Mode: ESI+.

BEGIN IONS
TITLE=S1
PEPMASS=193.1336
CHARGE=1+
120.0806 4 C8H10N+ (C3H7NO lost)
134.0971 5 C9H12N+ (C2H5NO lost)
136.1123 16 C9H14N+ (C2H3NO lost)
148.0749 4
148.1127 9 C10H14N+ (CH3NO lost)
150.0917 41 C9H12NO+ (C2H5N lost)
164.1067 100 C10H14NO+ (CH3N lost)
165.1090 13
176.1061 15
193.1336 16 C11H17N2O+ (precursor)
END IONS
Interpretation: Ion C11H17N2O+, likely [M+H]+ of C11H16N2O; structure open. (p = 0.92). Observed at 243 s.

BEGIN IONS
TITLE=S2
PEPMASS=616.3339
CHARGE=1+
86.0975 58 C5H12N+
110.0711 100 C5H8N3+
120.0813 45 C8H10N+
129.1020 74 C6H13N2O+
159.1135 37 C7H15N2O2+
269.1608 79
283.1399 47
316.1519 39 C13H22N3O6+
477.9921 39
540.0083 64
END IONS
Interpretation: Ion formula C31H46N5O8+; adduct and structure open. This ion alone may not settle the call. (p = 0.95). Observed at 256 s.

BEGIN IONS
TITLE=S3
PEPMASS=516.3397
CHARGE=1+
86.0973 57 C5H12N+
120.0815 18 C8H10N+
143.1180 100 C7H15N2O+
171.1131 60 C8H15N2O2+
187.1440 36 C9H19N2O2+
197.1288 15 C10H17N2O2+
215.1387 64 C10H19N2O3+
233.1488 63
284.1957 19
328.2231 17 C16H30N3O4+
END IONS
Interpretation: Ion C24H46N5O7+, likely [M+H]+ of C24H45N5O7; structure open. (p = 0.95). Observed at 259 s.

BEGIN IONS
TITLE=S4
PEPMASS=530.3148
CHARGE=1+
138.0225 16 C3H8NO3S+
156.0326 100 C3H10NO4S+
175.1485 14 C13H19+
177.1293 10
201.1633 14
215.1796 17 C16H23+
321.2572 10
339.2677 23
494.2939 50 C27H44NO5S+ (2 H2O lost)
495.2958 13
END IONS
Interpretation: Ion C27H48NO7S+, likely [M+H]+ of C27H47NO7S; structure open. Likely class: Steroids and steroid derivatives. (p = 0.99). Observed at 294 s.
Ranked candidates for C27H47NO7S [M+H]+: 13% CC(CCC(=O)NC(CO)CS(=O)(=O)O)C1CCC2C3CCC4CC(O)CCC4(C)C3CC(O)C12C | 10% CC(CCC(=O)NC(CO)CS(=O)(=O)O)C1CCC2C3C(O)CC4CC(O)CCC4(C)C3CCC12C (in silico) | 4% CC(CCC(=O)NCC(O)CS(=O)(=O)O)C1CCC2C3C(O)CC4CC(O)CCC4(C)C3CCC12C (in silico) | 73% none of these

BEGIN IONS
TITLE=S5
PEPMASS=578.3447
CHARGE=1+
86.0977 6
104.1076 19 C5H14NO+
129.1034 6
184.0732 100 C5H15NO4P+
185.0775 5
303.2343 4
556.2570 4
560.3365 23 C28H51NO8P+ (H2O lost)
561.3375 7
578.3434 5 C28H53NO9P+ (precursor)
END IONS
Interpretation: Ion C28H53NO9P+, likely [M+H]+ of C28H52NO9P; structure open. (p = 0.98). Observed at 299 s.

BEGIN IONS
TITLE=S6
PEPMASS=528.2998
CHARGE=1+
138.0223 18 C3H8NO3S+
156.0325 100 C3H10NO4S+
157.0345 4
158.0300 5 C2H8NO7+
337.2526 12 C24H33O+
338.2563 3
355.2589 7
492.2778 8 C27H42NO5S+ (2 H2O lost)
510.2854 11
511.2939 4
END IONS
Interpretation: Ion C27H46NO7S+, likely [M+H]+ of C27H45NO7S; structure open. Likely class: Steroids and steroid derivatives. (p = 0.96). Observed at 303 s.
Ranked candidates for C27H45NO7S [M+H]+: 20% CC(CCC(=O)NC(CO)CS(=O)(=O)O)C1CCC2C3C(=O)CC4CC(O)CCC4(C)C3CCC12C (in silico) | 80% none of these

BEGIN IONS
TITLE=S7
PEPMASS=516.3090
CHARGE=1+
86.0972 3
104.1073 18 C5H14NO+
105.1114 2
125.0011 7 C2H6O4P+
184.0734 100 C5H15NO4P+
185.0777 8
258.1110 2
399.3266 4
498.2977 5 C26H45NO6P+ (H2O lost)
516.3088 14 C26H47NO7P+ (precursor)
END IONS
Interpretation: Level 3: LPC 18:4 | C26H46NO7P | [M+H]+. Double-bond position and branching are not determined. Observed at 353 s.

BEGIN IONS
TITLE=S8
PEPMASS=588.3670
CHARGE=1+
86.0991 3
104.1076 21 C5H14NO+
105.1097 1
125.0012 4
184.0734 100 C5H15NO4P+
185.0771 6
258.1102 3
331.2644 2
570.3556 5 C30H53NO7P+ (H2O lost)
588.3657 28 C30H55NO8P+ (precursor)
END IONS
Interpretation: Lipid PC 22:3 (C30H54NO8P, [M+H]+); chains and positions are not fixed. (p = 0.93). Observed at 353 s.

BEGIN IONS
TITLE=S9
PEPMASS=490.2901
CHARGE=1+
86.0976 6 C5H12N+
104.1078 29 C5H14NO+
146.9823 24 C2H5NaO4P+
184.0726 13 C9H12O4+•
285.2437 30 C17H33O3+
286.2477 5
431.2173 100 C19H37NaO7P+ (C3H9N lost)
432.2197 28
433.2178 3
490.2895 9 C22H46NNaO7P+ (precursor)
END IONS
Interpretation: [M+Na]+ of C22H46NO7P. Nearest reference: LPC 14:0; the fit is partial. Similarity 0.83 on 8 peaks. Observed at 360 s.

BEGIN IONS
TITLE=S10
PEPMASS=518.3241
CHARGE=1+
104.1076 16 C5H14NO+
161.1326 8 C12H17+
184.0733 71 C5H15NO4P+
189.1633 8 C14H21+
201.1635 10 C15H21+
203.1793 9 C15H23+
215.1792 14 C16H23+
401.3414 100
402.3445 28
518.3231 10 C26H49NO7P+ (precursor)
END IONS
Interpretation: lysophosphatidylcholine; LPC 18:3; C26H48NO7P; [M+H]+. Double-bond position and branching are not determined. Observed at 366 s.

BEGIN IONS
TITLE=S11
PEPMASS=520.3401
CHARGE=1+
86.0977 3
104.1078 15 C5H14NO+
125.0003 5 C2H6O4P+
184.0733 100 C5H15NO4P+
185.0768 5
258.1099 1
337.2734 3
461.2627 2
502.3309 3
520.3392 13 C26H51NO7P+ (precursor)
END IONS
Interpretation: Lipid: LPC 18:2 (C26H50NO7P, [M+H]+). Double-bond position and branching are not determined. Observed at 379 s.

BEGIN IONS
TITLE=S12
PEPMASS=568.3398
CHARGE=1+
86.0977 4
104.1075 11 C5H14NO+
124.9999 5 C2H6O4P+
131.0852 3
184.0732 100 C5H15NO4P+
185.0763 5
385.2737 29
386.2768 6
507.2480 5
568.3398 7 C30H51NO7P+ (precursor)
END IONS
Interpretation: LPC 22:6, C30H50NO7P, [M+H]+; lysophosphatidylcholine by its class-specific fragments. The chain is known only by its carbons and double bonds. Observed at 386 s.

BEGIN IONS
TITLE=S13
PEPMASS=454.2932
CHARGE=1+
85.1007 2
95.0863 2
98.9852 2
155.0106 6 C3H8O5P+
239.2354 3
282.2791 18 C18H36NO+
283.2834 5
313.2737 100 C19H37O3+
314.2771 26
315.2777 3
END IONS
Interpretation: [M+H]+ of LPE 16:0, C21H44NO7P (rule-based lipid annotation). Branching and the place of the chain on the backbone are not determined. Observed at 387 s.

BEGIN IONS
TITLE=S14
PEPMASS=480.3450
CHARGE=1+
86.0967 8 C5H12N+
104.1075 100 C5H14NO+
105.1108 9
125.0007 28 C2H6O4P+
166.0623 4
184.0733 93 C5H15NO4P+
185.0768 7
314.2791 7
339.2905 9 C21H39O3+
480.3423 35 C24H51NO6P+ (precursor)
END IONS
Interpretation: Ion C24H51NO6P+, likely [M+H]+ of C24H50NO6P; structure open. (p = 0.96). Observed at 388 s.

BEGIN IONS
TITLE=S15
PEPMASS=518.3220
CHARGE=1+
86.0976 6 C5H12N+
104.1077 38 C5H14NO+
146.9818 40 C2H5NaO4P+
184.0735 37
313.2731 34
314.2779 9
459.2482 100 C21H41NaO7P+ (C3H9N lost)
460.2512 26
461.2540 4
518.3242 15 C24H50NNaO7P+ (precursor)
END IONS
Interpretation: Tentative: LPC 16:0 (C24H50NO7P, [M+Na]+). Observed at 389 s.

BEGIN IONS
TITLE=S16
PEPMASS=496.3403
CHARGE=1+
86.0977 5 C5H12N+
104.1078 23 C5H14NO+
105.1110 1
125.0003 7 C2H6O4P+
184.0734 100 C5H15NO4P+
185.0766 7
258.1100 2
313.2740 5 C19H37O3+
478.3295 4 C24H49NO6P+ (H2O lost)
496.3397 13 C24H51NO7P+ (precursor)
END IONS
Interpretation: Lipid: LPC 16:0 (C24H50NO7P, [M+H]+). Observed at 390 s.

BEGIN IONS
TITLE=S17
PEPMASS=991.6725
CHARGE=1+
104.1076 13 C5H14NO+
184.0733 22 C5H15NO4P+
478.3297 6 C24H49NO6P+
479.3326 2
496.3402 100 C24H51NO7P+
497.3434 26
498.3455 4
518.3201 2
599.4384 2
991.6702 16 C48H101N2O14P2+ (precursor)
END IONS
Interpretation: Ion formula C48H101N2O14P2+; adduct and structure open. (p = 0.98). Observed at 392 s.

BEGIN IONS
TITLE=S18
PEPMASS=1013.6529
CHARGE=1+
104.1075 18 C5H14NO+
184.0736 4
459.2488 29
460.2530 6
496.3392 4
518.3220 100 C24H50NNaO7P+
519.3246 29
520.3254 5
522.3564 2
1013.6527 19 C48H100N2NaO14P2+ (precursor)
END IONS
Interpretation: Ion formula C48H100N2NaO14P2+; adduct and structure open. (p = 0.99). Observed at 393 s.

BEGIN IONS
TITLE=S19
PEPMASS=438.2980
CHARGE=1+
84.0809 2 C5H10N+
98.9840 2 H4O4P+
155.0107 6 C3H8O5P+
266.2848 100 C18H36N+
267.2878 22
284.2942 20
285.3000 6
364.2599 6
420.2876 6 C21H43NO5P+ (H2O lost)
438.2953 7 C21H45NO6P+ (precursor)
END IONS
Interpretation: [M+H]+ of LPE O-16:1, C21H44NO6P; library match, given at the level the spectrum supports. Double-bond position and branching are not determined. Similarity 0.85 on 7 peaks. Observed at 396 s.

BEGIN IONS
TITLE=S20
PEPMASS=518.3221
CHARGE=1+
86.0978 4
104.1083 17 C5H14NO+
125.0005 5
146.9820 8 C2H5NaO4P+
184.0735 100
313.2747 11 C19H37O3+
433.2339 6 C19H39NaO7P+ (C5H11N lost)
459.2480 43 C21H41NaO7P+ (C3H9N lost)
460.2527 10
518.3218 5 C24H50NNaO7P+ (precursor)
END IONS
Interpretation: Ion formula C24H50NNaO7P+; adduct and structure open. Likely class: Glycerophospholipids. (p = 1.00). Observed at 397 s.

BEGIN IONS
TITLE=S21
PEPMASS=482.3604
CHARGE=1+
86.0973 18 C5H12N+
104.1075 100 C5H14NO+
105.1108 7
125.0000 30 C2H6O4P+
181.0264 9
184.0733 95 C5H15NO4P+
185.0773 6
240.1001 7
480.3449 15
482.3602 39 C24H53NO6P+ (precursor)
END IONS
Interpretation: Lipid LPC O-16:0 (C24H52NO6P, [M+H]+), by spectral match. The spectrum gives chain length, not branching or attachment site. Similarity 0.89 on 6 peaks. Observed at 403 s.

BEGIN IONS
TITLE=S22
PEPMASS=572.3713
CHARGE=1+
86.0973 6 C5H12N+
104.1079 25 C5H14NO+
125.0006 6 C2H6O4P+
173.0209 3
184.0733 100 C5H15NO4P+
185.0765 5
389.3051 44 C25H41O3+
390.3089 9
554.3616 4 C30H53NO6P+ (H2O lost)
572.3710 16 C30H55NO7P+ (precursor)
END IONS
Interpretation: Level 3: LPC 22:4 | C30H54NO7P | [M+H]+. The chain is known only by its carbons and double bonds. Observed at 408 s.

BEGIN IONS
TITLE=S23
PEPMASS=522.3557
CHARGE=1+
86.0970 4 C5H12N+
104.1079 22 C5H14NO+
125.0001 6 C2H6O4P+
155.0110 7 C3H8O5P+
184.0734 100 C5H15NO4P+
185.0761 7
339.2892 39 C21H39O3+
340.2910 5
504.3444 5 C26H51NO6P+ (H2O lost)
522.3571 13 C26H53NO7P+ (precursor)
END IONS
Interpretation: Lipid: LPC 18:1 (C26H52NO7P, [M+H]+). Observed at 409 s.

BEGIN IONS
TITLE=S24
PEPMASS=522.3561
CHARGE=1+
86.0983 6
104.1075 23 C5H14NO+
124.9997 5 C2H6O4P+
173.0214 3
184.0735 100 C5H15NO4P+
185.0769 5
339.2894 36 C21H39O3+
340.2927 6
504.3449 5 C26H51NO6P+ (H2O lost)
522.3549 14 C26H53NO7P+ (precursor)
END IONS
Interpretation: LPC 18:1, C26H52NO7P, [M+H]+; lysophosphatidylcholine by its class-specific fragments. Observed at 411 s.

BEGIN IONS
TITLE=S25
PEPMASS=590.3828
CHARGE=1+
86.0972 3
104.1080 25 C5H14NO+
124.9998 5 C2H6O4P+
184.0733 100 C5H15NO4P+
185.0766 5
258.1105 3
348.2577 6
366.2648 3
572.3701 4
590.3800 20 C30H57NO8P+ (precursor)
END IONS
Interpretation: Ion C30H57NO8P+, likely [M+H]+ of C30H56NO8P; structure open. (p = 0.98). Observed at 415 s.
Ranked candidates for C30H56NO8P [M+H]+: 13% CCCCCc1oc(CCCCCCCCCCC(=O)OCC(O)COP(=O)([O-])OCC[N+](C)(C)C)c(C)c1C (in silico) | 7% CCCCCc1oc(CCCCCCCCCCC(=O)OC(CO)COP(=O)([O-])OCC[N+](C)(C)C)c(C)c1C (in silico) | 80% none of these

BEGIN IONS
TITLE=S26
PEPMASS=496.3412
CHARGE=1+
86.0988 6
104.1079 33 C5H14NO+
125.0014 11
166.0645 2
184.0734 100 C5H15NO4P+
185.0755 6
258.1091 3
313.2723 5
478.3259 4
496.3419 14 C24H51NO7P+ (precursor)
END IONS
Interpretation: Fragments are those of a lysophosphatidylcholine. Mass fits LPC 16:0, C24H50NO7P, as [M+H]+. The spectrum gives chain length, not branching or attachment site. Observed at 422 s.

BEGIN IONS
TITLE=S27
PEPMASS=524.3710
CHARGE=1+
86.0979 3
104.1078 20 C5H14NO+
125.0003 5 C2H6O4P+
184.0735 100 C5H15NO4P+
185.0766 6
258.1106 2
341.3044 4
465.2336 2
506.3621 3
524.3703 13 C26H55NO7P+ (precursor)
END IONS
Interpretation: [M+H]+ of LPC 18:0, C26H54NO7P (rule-based lipid annotation). The spectrum gives chain length, not branching or attachment site. Observed at 425 s.

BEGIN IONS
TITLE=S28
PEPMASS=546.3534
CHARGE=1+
86.0974 5 C5H12N+
104.1076 28 C5H14NO+
146.9819 15 C2H5NaO4P+
184.0734 13
207.9976 4
341.3040 22
487.2793 100 C23H45NaO7P+ (C3H9N lost)
488.2821 30
489.2875 6
546.3513 17
END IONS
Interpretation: [M+Na]+ of LPC 18:0, C26H54NO7P; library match, given at the level the spectrum supports. Branching and the place of the chain on the backbone are not determined. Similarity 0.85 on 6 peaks. Observed at 425 s.

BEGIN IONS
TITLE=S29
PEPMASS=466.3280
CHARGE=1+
155.0102 6 C3H8O5P+
294.3155 100 C20H40N+
295.3186 24
296.3244 3
312.3262 24 C20H42NO+
313.3317 6
392.2914 6
421.2664 2
448.3194 6 C23H47NO5P+ (H2O lost)
466.3290 8 C23H49NO6P+ (precursor)
END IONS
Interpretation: Ion C23H49NO6P+, likely [M+H]+ of C23H48NO6P; structure open. (p = 0.98). Observed at 430 s.
Ranked candidates for C23H48NO6P [M+H]+: 9% CCCCCCCCC=CCCCCCCCCNCCOP(=O)(O)OCC(O)CO (in silico) | 91% none of these

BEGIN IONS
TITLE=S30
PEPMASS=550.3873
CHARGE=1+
104.1075 24 C5H14NO+
125.0002 4 C2H6O4P+
184.0734 100 C5H15NO4P+
185.0757 8
207.9962 4
341.3051 6 C21H41O3+
461.2658 6
488.2826 4
532.3715 4
550.3855 18 C28H57NO7P+ (precursor)
END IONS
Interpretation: Lipid: LPC 20:1 (C28H56NO7P, [M+H]+). The chain is known only by its carbons and double bonds. Observed at 435 s.

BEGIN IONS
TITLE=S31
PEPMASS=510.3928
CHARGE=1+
86.0977 12
104.1077 100 C5H14NO+
105.1116 8
125.0007 24 C2H6O4P+
176.9920 6
184.0737 71 C5H15NO4P+
185.0766 5
313.2733 5
508.3775 8
510.3918 48 C26H57NO6P+ (precursor)
END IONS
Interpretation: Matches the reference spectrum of LPC O-18:0: C26H56NO6P, ion [M+H]+. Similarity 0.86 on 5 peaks. Observed at 443 s.

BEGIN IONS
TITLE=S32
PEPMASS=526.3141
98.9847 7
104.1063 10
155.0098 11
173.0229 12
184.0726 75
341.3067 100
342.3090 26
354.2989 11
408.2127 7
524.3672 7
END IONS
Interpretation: Unassigned. Observed at 461 s.

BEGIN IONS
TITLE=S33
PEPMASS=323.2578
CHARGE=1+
107.0861 16 C8H11+
109.1007 13 C8H13+
121.1015 14 C9H13+
135.1163 19 C10H15+
139.1121 28 C9H15O+
149.1322 13 C11H17+
151.1117 29 C10H15O+
305.2478 54 C20H33O2+ (H2O lost)
306.2516 12
323.2586 100 C20H35O3+ (precursor)
END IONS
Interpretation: Ion C20H35O3+, likely [M+H]+ of C20H34O3; structure open. (p = 0.98). Observed at 487 s.
Ranked candidates for C20H34O3 [M+H]+: 47% CCCc1oc(CCCCCCCCCCC(=O)O)c(C)c1C | 4% CC1=C(CCC(C)CCCC(C)CC(=O)O)C(C)(C)CCC1=O | 49% none of these

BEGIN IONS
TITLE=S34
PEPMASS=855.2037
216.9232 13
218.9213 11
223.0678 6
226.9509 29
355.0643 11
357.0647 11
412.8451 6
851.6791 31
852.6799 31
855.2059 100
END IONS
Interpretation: No confident match or formula. Observed at 650 s.

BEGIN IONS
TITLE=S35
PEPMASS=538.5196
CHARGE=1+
133.1033 5
159.1140 3
199.1467 3
200.9507 6
252.2678 7
264.2689 100 C18H34N+
265.2739 15
282.2787 15
283.2842 3
444.3776 4
END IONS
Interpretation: Cer 18:1;O2/16:0, C34H67NO3, [M+H]+; ceramide by its class-specific fragments. Observed at 664 s.

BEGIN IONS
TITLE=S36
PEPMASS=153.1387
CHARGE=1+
96.0815 10 C6H10N+ (C3H7N lost)
97.0832 2
98.0849 4
109.0790 1
111.0930 4 C6H11N2+ (C3H6 lost)
125.1082 5 C7H13N2+ (C2H4 lost)
153.1389 100 C9H17N2+ (precursor)
END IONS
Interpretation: Ion formula C9H17N2+; adduct and structure open. (p = 1.00). Observed at 723 s.

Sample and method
Sample origin: Kyphosus hawaiiensis
MS platform: maXis
Preparation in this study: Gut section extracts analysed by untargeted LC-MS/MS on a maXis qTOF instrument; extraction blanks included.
This injection: treatment: Sargassum diet; material: pyloric caeca; setting: farmed
Dataset: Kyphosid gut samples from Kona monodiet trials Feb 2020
Keywords: fish, seaweed, digestion, metabolomics
